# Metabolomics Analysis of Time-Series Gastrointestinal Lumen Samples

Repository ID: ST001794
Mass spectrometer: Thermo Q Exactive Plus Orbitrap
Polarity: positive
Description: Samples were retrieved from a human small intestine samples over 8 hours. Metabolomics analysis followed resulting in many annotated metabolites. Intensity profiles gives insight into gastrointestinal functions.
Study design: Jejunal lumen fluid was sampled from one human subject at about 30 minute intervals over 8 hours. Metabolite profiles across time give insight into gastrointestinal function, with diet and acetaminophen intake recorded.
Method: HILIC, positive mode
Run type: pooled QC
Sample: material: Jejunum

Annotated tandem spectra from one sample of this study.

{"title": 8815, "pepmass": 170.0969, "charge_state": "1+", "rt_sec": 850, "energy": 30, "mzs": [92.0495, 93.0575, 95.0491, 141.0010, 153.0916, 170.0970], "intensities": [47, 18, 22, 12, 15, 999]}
Ion formula C12H12N+; adduct and structure open. Estimated probability 0.98.
Peak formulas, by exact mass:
- 92.0495: C6H6N+ (loss of C6H6)
- 93.0575: C6H7N+•
- 170.0970: precursor

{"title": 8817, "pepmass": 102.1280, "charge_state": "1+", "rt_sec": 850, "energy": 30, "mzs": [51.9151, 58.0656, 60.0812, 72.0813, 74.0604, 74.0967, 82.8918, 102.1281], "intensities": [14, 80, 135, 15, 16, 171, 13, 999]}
Ion formula C6H16N+; adduct and structure open. Class: Organonitrogen compounds. Estimated probability 1.00.
Peak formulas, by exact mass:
- 58.0656: C3H8N+ (loss of C3H8)
- 60.0812: C3H10N+ (loss of C3H6)
- 72.0813: C4H10N+ (loss of C2H6)
- 74.0967: C4H12N+ (loss of C2H4)
- 102.1281: precursor

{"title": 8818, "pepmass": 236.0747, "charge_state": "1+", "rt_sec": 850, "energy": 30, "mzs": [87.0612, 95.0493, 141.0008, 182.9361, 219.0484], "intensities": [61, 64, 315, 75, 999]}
Diphenylsulfone, O=S(=O)(c1ccccc1)c1ccccc1; C12H10O2S, [M+NH4]+. No standard was run. Class: Benzene and substituted derivatives. Estimated probability 0.95.
Peak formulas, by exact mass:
- 95.0493: C6H7O+
- 141.0008: C6H5O2S+ from *S(=O)(=O)c1ccccc1
- 219.0484: C12H11O2S+ (loss of NH3)
Candidates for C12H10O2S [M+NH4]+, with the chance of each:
- Diphenylsulfone, O=S(=O)(c1ccccc1)c1ccccc1: 0.95
- something else: 0.05

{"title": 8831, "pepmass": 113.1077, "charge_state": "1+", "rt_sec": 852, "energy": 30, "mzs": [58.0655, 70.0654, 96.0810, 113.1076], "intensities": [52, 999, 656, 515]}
Ion C6H13N2+, likely [M+H]+ of C6H12N2; structure open. Estimated probability 0.96.
Peak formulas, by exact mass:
- 58.0655: C3H8N+ (loss of C3H5N)
- 70.0654: C4H8N+ (loss of C2H5N)
- 96.0810: C6H10N+ (loss of NH3)
- 113.1076: precursor

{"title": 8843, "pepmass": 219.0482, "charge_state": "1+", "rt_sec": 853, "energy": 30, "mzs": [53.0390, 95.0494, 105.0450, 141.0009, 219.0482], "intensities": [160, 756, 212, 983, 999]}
Ion formula C12H11O2S+; adduct and structure open. Class: Benzene and substituted derivatives. Estimated probability 1.00.
Peak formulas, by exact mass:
- 53.0390: C4H5+
- 95.0494: C6H7O+
- 141.0009: C6H5O2S+ (loss of C6H6)
- 219.0482: precursor

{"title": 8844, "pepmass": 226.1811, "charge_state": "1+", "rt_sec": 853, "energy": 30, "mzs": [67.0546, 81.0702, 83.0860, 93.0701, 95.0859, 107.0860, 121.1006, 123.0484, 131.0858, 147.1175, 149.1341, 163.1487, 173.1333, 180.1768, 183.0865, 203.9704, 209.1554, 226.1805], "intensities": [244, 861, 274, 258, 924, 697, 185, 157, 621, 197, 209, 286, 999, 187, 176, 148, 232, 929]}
Ion formula C13H24NO2+; adduct and structure open. Estimated probability 0.98.
Peak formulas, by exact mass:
- 67.0546: C5H7+
- 81.0702: C6H9+
- 83.0860: C6H11+
- 93.0701: C7H9+
- 95.0859: C7H11+
- 107.0860: C8H11+
- 121.1006: C9H13+
- 131.0858: C10H11+ (loss of C3H13NO2)
- 147.1175: C11H15+ (loss of C2H9NO2)
- 163.1487: C12H19+ (loss of CH5NO2)
- 173.1333: C13H17+ (loss of 2 H2O + NH3)
- 226.1805: precursor

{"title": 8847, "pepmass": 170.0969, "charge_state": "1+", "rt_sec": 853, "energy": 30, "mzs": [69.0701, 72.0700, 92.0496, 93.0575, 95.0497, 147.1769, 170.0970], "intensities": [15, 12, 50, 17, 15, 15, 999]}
Ion formula C12H12N+; adduct and structure open. Class: Benzene and substituted derivatives. Estimated probability 1.00.
Peak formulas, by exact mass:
- 92.0496: C6H6N+ (loss of C6H6)
- 93.0575: C6H7N+•
- 170.0970: precursor

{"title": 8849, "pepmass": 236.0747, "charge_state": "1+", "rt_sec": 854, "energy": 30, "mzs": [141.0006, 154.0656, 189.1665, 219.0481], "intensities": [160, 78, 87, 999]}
Ion formula C12H14NO2S+; adduct and structure open. Estimated probability 0.91.
Peak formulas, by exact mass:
- 141.0006: C6H5O2S+ (loss of C6H9N)
- 154.0656: C11H8N+ (loss of CH6O2S)
- 219.0481: C12H11O2S+ (loss of NH3)
